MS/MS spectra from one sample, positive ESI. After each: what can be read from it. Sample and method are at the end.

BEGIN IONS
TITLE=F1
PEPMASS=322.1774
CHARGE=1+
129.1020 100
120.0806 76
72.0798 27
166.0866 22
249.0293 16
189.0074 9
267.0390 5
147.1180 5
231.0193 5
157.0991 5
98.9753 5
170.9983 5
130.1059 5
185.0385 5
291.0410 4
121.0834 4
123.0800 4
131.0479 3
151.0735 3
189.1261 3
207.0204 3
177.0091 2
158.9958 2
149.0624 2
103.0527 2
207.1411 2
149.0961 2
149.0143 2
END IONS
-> C16H24N3O4+; most likely C16H23N3O4 as [M+H]+. No structure assigned. (p = 0.99). RT 2.8 min.

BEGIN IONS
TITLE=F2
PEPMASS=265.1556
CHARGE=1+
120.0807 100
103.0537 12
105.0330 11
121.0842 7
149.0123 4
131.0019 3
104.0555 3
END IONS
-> C14H21N2O3+; most likely C14H20N2O3 as [M+H]+. No structure assigned. Class: Carboxylic acids and derivatives. (p = 0.99). RT 1.6 min.

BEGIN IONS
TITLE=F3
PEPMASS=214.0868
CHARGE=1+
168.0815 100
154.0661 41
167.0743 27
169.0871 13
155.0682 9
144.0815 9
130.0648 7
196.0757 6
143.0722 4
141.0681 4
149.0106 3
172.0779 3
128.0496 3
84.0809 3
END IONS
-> Ion formula C13H12NO2+; adduct and structure open. This ion alone may not settle the call. (p = 0.98). RT 1.8 min.

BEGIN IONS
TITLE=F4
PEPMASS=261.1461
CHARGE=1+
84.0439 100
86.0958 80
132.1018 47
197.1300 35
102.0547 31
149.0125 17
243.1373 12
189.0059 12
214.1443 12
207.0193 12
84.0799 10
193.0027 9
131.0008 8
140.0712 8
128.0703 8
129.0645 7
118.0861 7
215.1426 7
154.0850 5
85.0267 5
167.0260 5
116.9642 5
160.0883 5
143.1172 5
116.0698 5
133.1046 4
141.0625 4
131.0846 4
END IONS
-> C11H21N2O5+; most likely C11H20N2O5 as [M+H]+. No structure assigned. Class: Carboxylic acids and derivatives. (p = 0.95). RT 0.7 min.
Chance of each structure for C11H20N2O5 [M+H]+: Glu-Leu, CC(C)CC(NC(=O)C(N)CCC(=O)O)C(=O)O: 50%; glutamylisoleucine, CCC(C)C(NC(=O)C(N)CCC(=O)O)C(=O)O: 4%; other: 46%

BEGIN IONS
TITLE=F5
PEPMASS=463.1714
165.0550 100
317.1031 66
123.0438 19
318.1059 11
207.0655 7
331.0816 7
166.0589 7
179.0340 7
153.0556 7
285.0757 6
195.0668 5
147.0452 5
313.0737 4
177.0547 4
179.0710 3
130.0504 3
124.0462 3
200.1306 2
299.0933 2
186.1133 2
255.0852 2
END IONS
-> Unknown. RT 2.8 min.

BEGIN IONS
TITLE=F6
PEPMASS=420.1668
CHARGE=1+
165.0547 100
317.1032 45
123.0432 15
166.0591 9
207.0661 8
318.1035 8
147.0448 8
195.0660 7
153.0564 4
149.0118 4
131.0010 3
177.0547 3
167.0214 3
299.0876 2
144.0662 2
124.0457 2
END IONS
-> Ion formula C21H26NO8+; adduct and structure open. (p = 0.91). RT 2.4 min.

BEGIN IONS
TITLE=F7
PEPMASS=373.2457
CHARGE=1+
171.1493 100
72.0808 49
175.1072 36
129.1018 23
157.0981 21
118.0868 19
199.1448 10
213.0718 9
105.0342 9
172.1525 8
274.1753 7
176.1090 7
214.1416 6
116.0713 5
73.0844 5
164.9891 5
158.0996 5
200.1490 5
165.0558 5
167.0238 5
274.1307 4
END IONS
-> C17H33N4O5+; most likely C17H32N4O5 as [M+H]+. No structure assigned. Class: Polypeptides. (p = 0.95). RT 2.4 min.
Chance of each structure for C17H32N4O5 [M+H]+: CC(C)C(N)C(=O)NC(C(=O)NCC(=O)NC(C(=O)O)C(C)C)C(C)C (in silico): 17%; other: 83%

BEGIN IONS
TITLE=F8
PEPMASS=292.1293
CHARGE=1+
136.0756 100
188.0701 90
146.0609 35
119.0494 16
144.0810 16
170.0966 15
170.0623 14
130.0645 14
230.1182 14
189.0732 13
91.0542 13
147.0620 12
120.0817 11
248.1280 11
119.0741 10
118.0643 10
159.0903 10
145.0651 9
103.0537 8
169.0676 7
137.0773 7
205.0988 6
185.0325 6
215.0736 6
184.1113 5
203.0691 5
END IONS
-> Ion formula C14H18N3O4+; adduct and structure open. Class: Carboxylic acids and derivatives. (p = 0.99). RT 1.4 min.
Chance of each structure for C14H17N3O4 [M+H]+: NC(CO)C(=O)NC(Cc1c[nH]c2ccccc12)C(=O)O: 30%; Trp-Ser, NC(Cc1c[nH]c2ccccc12)C(=O)NC(CO)C(=O)O: 3%; other: 67%

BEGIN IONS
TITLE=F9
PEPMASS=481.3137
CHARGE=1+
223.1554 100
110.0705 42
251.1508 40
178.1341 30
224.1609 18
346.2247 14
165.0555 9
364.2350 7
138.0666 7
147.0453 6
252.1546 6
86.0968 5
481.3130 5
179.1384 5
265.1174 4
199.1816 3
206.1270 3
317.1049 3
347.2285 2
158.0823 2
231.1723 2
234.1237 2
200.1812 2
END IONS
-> C23H41N6O5+; most likely C23H40N6O5 as [M+H]+. No structure assigned. Class: Polypeptides. (p = 0.97). RT 2.7 min.
Chance of each structure for C23H40N6O5 [M+H]+: CC(C)CC(NC(=O)C(N)Cc1cnc[nH]1)C(=O)NC(CC(C)C)C(=O)NC(C(=O)O)C(C)C (in silico): 6%; CCC(C)C(NC(=O)C(N)Cc1cnc[nH]1)C(=O)NC(CC(C)C)C(=O)NC(C(=O)O)C(C)C (in silico): 4%; other: 90%

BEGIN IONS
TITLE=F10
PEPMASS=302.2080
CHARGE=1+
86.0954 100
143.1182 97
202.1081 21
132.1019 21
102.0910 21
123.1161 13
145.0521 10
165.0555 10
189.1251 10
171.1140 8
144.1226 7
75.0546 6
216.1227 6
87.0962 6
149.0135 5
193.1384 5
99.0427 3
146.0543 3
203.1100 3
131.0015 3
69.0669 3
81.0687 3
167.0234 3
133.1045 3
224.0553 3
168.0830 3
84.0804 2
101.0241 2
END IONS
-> C14H28N3O4+; most likely C14H27N3O4 as [M+H]+. No structure assigned. (p = 0.98). RT 3.0 min.

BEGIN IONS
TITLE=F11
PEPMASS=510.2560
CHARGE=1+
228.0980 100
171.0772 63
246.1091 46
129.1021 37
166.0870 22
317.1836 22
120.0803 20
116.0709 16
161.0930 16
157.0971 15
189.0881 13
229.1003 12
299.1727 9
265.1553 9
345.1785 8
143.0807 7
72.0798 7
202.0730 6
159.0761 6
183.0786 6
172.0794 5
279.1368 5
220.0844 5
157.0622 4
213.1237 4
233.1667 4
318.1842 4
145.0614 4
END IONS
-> C23H36N5O8+; most likely C23H35N5O8 as [M+H]+. No structure assigned. Class: Polypeptides. (p = 0.93). RT 2.9 min.
Chance of each structure for C23H35N5O8 [M+H]+: CC(C)C(NC(=O)CNC(=O)C(NC(=O)C(N)CO)C(C)O)C(=O)NC(Cc1ccccc1)C(=O)O (in silico): 15%; other: 85%

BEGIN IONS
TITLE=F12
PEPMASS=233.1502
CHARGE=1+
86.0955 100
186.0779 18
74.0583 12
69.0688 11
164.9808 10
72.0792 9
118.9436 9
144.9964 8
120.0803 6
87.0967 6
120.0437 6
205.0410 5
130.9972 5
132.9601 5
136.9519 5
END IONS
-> C10H21N2O4+; most likely C10H20N2O4 as [M+H]+. No structure assigned. Class: Carboxylic acids and derivatives. (p = 0.91). RT 0.7 min.

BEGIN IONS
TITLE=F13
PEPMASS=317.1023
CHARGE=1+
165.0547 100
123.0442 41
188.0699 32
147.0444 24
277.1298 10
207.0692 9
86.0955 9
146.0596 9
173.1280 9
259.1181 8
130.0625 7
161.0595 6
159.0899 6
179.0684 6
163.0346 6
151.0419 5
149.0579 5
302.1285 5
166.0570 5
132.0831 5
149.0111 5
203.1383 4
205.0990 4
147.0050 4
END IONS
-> Ion formula C17H17O6+; adduct and structure open. (p = 0.98). RT 1.8 min.

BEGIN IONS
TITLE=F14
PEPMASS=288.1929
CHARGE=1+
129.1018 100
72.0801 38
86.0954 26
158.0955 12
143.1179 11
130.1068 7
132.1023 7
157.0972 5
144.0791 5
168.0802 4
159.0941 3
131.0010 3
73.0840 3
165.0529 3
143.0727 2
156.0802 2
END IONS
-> C13H26N3O4+; most likely C13H25N3O4 as [M+H]+. No structure assigned. Class: Carboxylic acids and derivatives. (p = 0.98). RT 2.4 min.
Chance of each structure for C13H25N3O4 [M+H]+: Gly-Val-Leu, CC(C)CC(NC(=O)C(NC(=O)CN)C(C)C)C(=O)O: 32%; Gly-Val-Ile, CCC(C)C(NC(=O)C(NC(=O)CN)C(C)C)C(=O)O: 7%; other: 61%

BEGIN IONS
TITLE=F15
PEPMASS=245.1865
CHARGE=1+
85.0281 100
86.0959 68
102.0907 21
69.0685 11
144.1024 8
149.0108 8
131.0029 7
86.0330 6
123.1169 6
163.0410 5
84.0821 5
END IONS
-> Ion formula C12H25N2O3+; adduct and structure open. (p = 0.99). RT 1.7 min.

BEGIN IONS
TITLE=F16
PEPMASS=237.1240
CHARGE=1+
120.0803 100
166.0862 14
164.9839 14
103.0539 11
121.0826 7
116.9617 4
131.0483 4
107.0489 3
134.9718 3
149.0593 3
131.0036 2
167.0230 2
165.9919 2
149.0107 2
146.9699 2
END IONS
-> C12H17N2O3+; most likely C12H16N2O3 as [M+H]+. No structure assigned. Class: Carboxylic acids and derivatives. (p = 0.94). RT 0.9 min.
Chance of each structure for C12H16N2O3 [M+H]+: 2-(ethylcarbamoylamino)-3-phenylpropanoic acid, CCNC(=O)NC(Cc1ccccc1)C(=O)O: 14%; Ala-phe, CC(N)C(=O)NC(Cc1ccccc1)C(=O)O: 11%; beta-Ala-Phe, NCCC(=O)NC(Cc1ccccc1)C(=O)O: 5%; other: 70%

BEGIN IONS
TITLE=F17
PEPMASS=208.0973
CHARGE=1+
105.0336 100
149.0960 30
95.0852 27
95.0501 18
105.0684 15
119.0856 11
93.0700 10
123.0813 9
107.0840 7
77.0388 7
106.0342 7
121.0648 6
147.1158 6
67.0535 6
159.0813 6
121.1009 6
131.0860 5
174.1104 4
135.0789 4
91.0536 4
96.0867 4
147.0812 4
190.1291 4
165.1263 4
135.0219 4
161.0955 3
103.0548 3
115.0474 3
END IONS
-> Ion formula C11H14NO3+; adduct and structure open. (p = 1.00). RT 2.8 min.

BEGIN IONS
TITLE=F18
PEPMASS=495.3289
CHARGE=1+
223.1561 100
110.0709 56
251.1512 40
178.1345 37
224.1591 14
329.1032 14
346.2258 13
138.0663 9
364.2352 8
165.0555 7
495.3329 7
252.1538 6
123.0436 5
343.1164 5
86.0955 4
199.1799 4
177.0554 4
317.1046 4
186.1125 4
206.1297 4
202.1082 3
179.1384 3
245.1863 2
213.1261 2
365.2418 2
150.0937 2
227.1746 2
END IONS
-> C24H43N6O5+; most likely C24H42N6O5 as [M+H]+. No structure assigned. (p = 0.92). RT 3.0 min.

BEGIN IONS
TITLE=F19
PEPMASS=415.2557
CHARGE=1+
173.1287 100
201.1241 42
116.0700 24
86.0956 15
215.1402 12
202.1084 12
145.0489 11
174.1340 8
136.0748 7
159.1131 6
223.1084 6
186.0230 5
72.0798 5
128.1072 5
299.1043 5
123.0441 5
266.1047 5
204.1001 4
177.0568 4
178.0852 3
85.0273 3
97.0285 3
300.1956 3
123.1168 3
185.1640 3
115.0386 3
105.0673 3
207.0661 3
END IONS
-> C19H35N4O6+; most likely C19H34N4O6 as [M+H]+. No structure assigned. (p = 0.96). RT 3.0 min.
Chance of each structure for C19H34N4O6 [M+H]+: CC(C)CC(NC(=O)C(N)CO)C(=O)NC(C(=O)N1CCCC1C(=O)O)C(C)C (in silico): 6%; CCC(C)C(NC(=O)C(N)CO)C(=O)NC(C(=O)N1CCCC1C(=O)O)C(C)C (in silico): 5%; other: 89%

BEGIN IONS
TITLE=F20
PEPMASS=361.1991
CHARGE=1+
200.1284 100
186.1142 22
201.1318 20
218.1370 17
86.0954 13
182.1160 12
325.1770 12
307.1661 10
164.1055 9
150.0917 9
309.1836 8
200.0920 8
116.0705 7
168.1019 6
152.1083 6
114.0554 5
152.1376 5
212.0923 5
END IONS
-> Ion formula C16H29N2O7+; adduct and structure open. Class: Carboxylic acids and derivatives. (p = 0.93). RT 1.5 min.

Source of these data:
Species: Malus domestica
Instrument: maXis
Sample: method: maXis Impact HD, C18, positive; material: apple cider; extract: ethanol-water (9:1); strain: Granny
MassIVE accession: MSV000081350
